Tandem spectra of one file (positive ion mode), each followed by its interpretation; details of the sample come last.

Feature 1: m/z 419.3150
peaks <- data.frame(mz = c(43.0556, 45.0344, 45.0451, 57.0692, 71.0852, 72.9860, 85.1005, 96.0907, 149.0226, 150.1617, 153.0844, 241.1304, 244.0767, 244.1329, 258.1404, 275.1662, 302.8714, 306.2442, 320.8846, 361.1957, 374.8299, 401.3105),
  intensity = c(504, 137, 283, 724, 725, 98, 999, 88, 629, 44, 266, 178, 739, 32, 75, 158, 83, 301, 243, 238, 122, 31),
  ann = c(NA, "C2H5O+", NA, "C4H9+", "C5H11+", NA, "C6H13+", NA, "C8H5O3+", NA, NA, NA, NA, NA, NA, NA, NA, NA, NA, NA, NA, NA))
Likely formula C26H42O4 ([M+H]+, ion C26H43O4+). (p = 0.92). Retention 2468 s.
Chance of each structure for C26H42O4 [M+H]+: Bis(3,5,5-trimethylhexyl) phthalate, CC(CCOC(=O)c1ccccc1C(=O)OCCC(C)CC(C)(C)C)CC(C)(C)C: 14% | Diisononyl phthalate, CC(C)CCCCCCOC(=O)c1ccccc1C(=O)OCCCCCCC(C)C: 11% | Octyl decyl phthalate, CCCCCCCCCCOC(=O)c1ccccc1C(=O)OCCCCCCCC: 5% | bis(4,5,5-trimethylhexyl) benzene-1,2-dicarboxylate, CC(CCCOC(=O)c1ccccc1C(=O)OCCCC(C)C(C)(C)C)C(C)(C)C: 3% | something else: 67%

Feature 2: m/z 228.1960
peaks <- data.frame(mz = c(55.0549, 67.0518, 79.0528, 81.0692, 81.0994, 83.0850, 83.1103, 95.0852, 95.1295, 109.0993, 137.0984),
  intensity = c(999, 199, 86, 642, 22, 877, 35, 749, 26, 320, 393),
  ann = c("C4H7+", NA, NA, "C6H9+", NA, "C6H11+", NA, "C7H11+", NA, NA, NA))
Ion formula C13H26NO2+; adduct and structure open. (p = 1.00). Retention 2575 s.

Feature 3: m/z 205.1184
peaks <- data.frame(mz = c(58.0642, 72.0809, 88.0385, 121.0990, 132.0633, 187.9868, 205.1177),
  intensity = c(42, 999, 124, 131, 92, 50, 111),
  ann = c("C3H8N+", "C4H10N+", "C3H6NO2+", NA, NA, NA, "C8H17N2O4+ (precursor)"))
Likely formula C8H16N2O4 ([M+H]+, ion C8H17N2O4+). Class: Carboxylic acids and derivatives. (p = 0.94). Retention 2245 s.
Chance of each structure for C8H16N2O4 [M+H]+: 2-[carboxymethyl-[2-(dimethylamino)ethyl]amino]acetic acid, CN(C)CCN(CC(=O)O)CC(=O)O: 11% | something else: 89%

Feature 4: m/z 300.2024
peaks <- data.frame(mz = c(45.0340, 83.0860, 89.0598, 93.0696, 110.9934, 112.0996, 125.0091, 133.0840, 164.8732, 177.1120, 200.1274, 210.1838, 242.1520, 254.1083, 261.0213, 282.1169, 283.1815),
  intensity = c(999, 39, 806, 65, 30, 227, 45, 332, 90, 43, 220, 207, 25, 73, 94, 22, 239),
  ann = c("C2H5O+", NA, "C4H9O2+", "C7H9+", NA, NA, NA, NA, NA, NA, "C10H18NO3+", NA, NA, NA, NA, NA, NA))
Ion formula C12H30NO7+; adduct and structure open. (p = 0.91). Retention 2203 s.

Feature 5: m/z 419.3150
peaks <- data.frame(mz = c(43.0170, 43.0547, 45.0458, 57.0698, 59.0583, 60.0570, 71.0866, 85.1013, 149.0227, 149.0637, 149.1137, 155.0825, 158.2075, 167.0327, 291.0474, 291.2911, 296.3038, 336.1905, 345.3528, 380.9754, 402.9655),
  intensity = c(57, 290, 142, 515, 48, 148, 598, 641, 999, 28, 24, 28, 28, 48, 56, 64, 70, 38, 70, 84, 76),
  ann = c("C2H3O+", "C3H7+", NA, "C4H9+", NA, NA, "C5H11+", "C6H13+", "C8H5O3+", NA, NA, NA, NA, "C8H7O4+", NA, NA, NA, NA, NA, NA, NA))
Best formula C26H42O4 as [M+H]+; not identified further. Retention 3190 s.

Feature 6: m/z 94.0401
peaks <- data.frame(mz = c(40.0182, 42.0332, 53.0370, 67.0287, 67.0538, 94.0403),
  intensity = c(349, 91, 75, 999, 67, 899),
  ann = c("C2H2N+ loss of C2H2N2", NA, NA, "C3H3N2+ loss of HCN", NA, "C4H4N3+ (precursor)"))
Likely formula C4H3N3 ([M+H]+, ion C4H4N3+). (p = 0.95). Retention 6505 s.

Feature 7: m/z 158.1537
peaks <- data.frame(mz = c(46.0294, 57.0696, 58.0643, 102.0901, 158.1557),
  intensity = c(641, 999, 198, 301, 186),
  ann = c("CH4NO+", "C4H9+", "C3H8N+", "C5H12NO+ loss of C4H8", NA))
Likely formula C9H19NO ([M+H]+, ion C9H20NO+). (p = 0.99). Retention 6181 s.

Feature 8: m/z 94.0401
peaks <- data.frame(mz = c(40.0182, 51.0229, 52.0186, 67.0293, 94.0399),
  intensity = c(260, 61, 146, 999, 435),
  ann = c("C2H2N+ loss of C2H2N2", NA, "C3H2N+ loss of CH2N2", "C3H3N2+ loss of HCN", "C4H4N3+ (precursor)"))
Likely formula C4H3N3 ([M+H]+, ion C4H4N3+). (p = 0.99). Retention 6427 s.
Chance of each structure for C4H3N3 [M+H]+: 1H-imidazole-5-carbonitrile, N#Cc1cnc[nH]1: 8% | 2-(aminomethylidene)propanedinitrile, N#CC(C#N)=CN: 7% | something else: 85%

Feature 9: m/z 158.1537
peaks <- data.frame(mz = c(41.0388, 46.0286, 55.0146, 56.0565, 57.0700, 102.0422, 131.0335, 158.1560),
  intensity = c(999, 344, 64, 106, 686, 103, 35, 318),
  ann = c("C3H5+", "CH4NO+", NA, NA, "C4H9+", NA, NA, NA))
Likely formula C9H19NO ([M+H]+, ion C9H20NO+). (p = 0.94). Retention 6791 s.

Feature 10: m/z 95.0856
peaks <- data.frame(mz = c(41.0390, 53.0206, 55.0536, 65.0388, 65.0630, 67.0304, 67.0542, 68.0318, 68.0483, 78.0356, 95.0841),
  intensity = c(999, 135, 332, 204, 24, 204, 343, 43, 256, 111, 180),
  ann = c("C3H5+ loss of C4H6", NA, "C4H7+ loss of C3H4", "C5H5+ loss of C2H6", NA, NA, "C5H7+ loss of C2H4", NA, NA, NA, NA))
Ion formula C7H11+; adduct and structure open. (p = 1.00). Retention 6606 s.

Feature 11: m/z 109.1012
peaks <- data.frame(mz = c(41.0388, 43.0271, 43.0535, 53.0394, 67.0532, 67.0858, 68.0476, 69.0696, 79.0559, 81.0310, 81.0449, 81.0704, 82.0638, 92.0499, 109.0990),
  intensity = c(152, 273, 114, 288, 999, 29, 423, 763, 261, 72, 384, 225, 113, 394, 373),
  ann = c("C3H5+ loss of C5H8", NA, "C3H7+ loss of C5H6", "C4H5+ loss of C4H8", "C5H7+ loss of C3H6", NA, NA, "C5H9+ loss of C3H4", NA, NA, NA, "C6H9+ loss of C2H4", NA, NA, NA))
Ion formula C8H13+; adduct and structure open. (p = 0.99). Retention 6602 s.

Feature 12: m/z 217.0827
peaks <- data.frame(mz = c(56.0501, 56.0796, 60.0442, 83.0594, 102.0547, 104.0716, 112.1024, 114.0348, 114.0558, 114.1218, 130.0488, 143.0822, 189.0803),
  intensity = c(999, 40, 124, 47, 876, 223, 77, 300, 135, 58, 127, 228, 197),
  ann = c("C3H6N+", NA, "C2H6NO+", "C4H7N2+", "C4H8NO2+", "C4H10NO2+", NA, NA, "C5H8NO2+", NA, "C5H8NO3+ loss of C3H5NO2", "C6H11N2O2+ loss of C2H2O3", NA))
Likely formula C8H12N2O5 ([M+H]+, ion C8H13N2O5+). (p = 0.91). Retention 3612 s.
Chance of each structure: 2-[4-(carboxymethyl)-3-oxopiperazin-1-yl]acetic acid, O=C(O)CN1CCN(CC(=O)O)C(=O)C1 as [M+H]+: 39% | Ethylenediaminetriacetic acid, O=C(O)CNCCN(CC(=O)O)CC(=O)O as [M+H-H2O]+: 10% | something else: 51%

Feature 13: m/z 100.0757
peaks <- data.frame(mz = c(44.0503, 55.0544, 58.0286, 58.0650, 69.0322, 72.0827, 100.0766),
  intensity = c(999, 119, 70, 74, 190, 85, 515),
  ann = c("C2H6N+ loss of C3H4O", "C4H7+ loss of CH3NO", "C2H4NO+ loss of C3H6", "C3H8N+ loss of C2H2O", NA, NA, "C5H10NO+ (precursor)"))
Likely formula C5H9NO ([M+H]+, ion C5H10NO+). (p = 0.97). Retention 7069 s.

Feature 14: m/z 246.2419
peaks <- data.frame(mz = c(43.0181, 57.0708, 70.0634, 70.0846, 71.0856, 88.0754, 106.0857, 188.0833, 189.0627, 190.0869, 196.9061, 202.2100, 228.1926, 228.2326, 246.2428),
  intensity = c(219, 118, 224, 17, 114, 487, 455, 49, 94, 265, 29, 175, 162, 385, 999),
  ann = c("C2H3O+", "C4H9+", NA, NA, "C5H11+", "C4H10NO+", "C4H12NO2+", NA, NA, NA, NA, NA, NA, "C14H30NO+ loss of H2O", "C14H32NO2+ (precursor)"))
Likely formula C14H31NO2 ([M+H]+, ion C14H32NO2+). (p = 0.98). Retention 6232 s.
Chance of each structure: 2-[decyl(2-hydroxyethyl)amino]ethanol, CCCCCCCCCCN(CCO)CCO as [M+H]+: 37% | Myristic acid, CCCCCCCCCCCCCC(=O)O as [M+NH4]+: 21% | something else: 42%

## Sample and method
Organism: Homo sapiens
MS platform: 6545 Q-TOF LC/MS
Run details: dose: 10 uL injection
Study: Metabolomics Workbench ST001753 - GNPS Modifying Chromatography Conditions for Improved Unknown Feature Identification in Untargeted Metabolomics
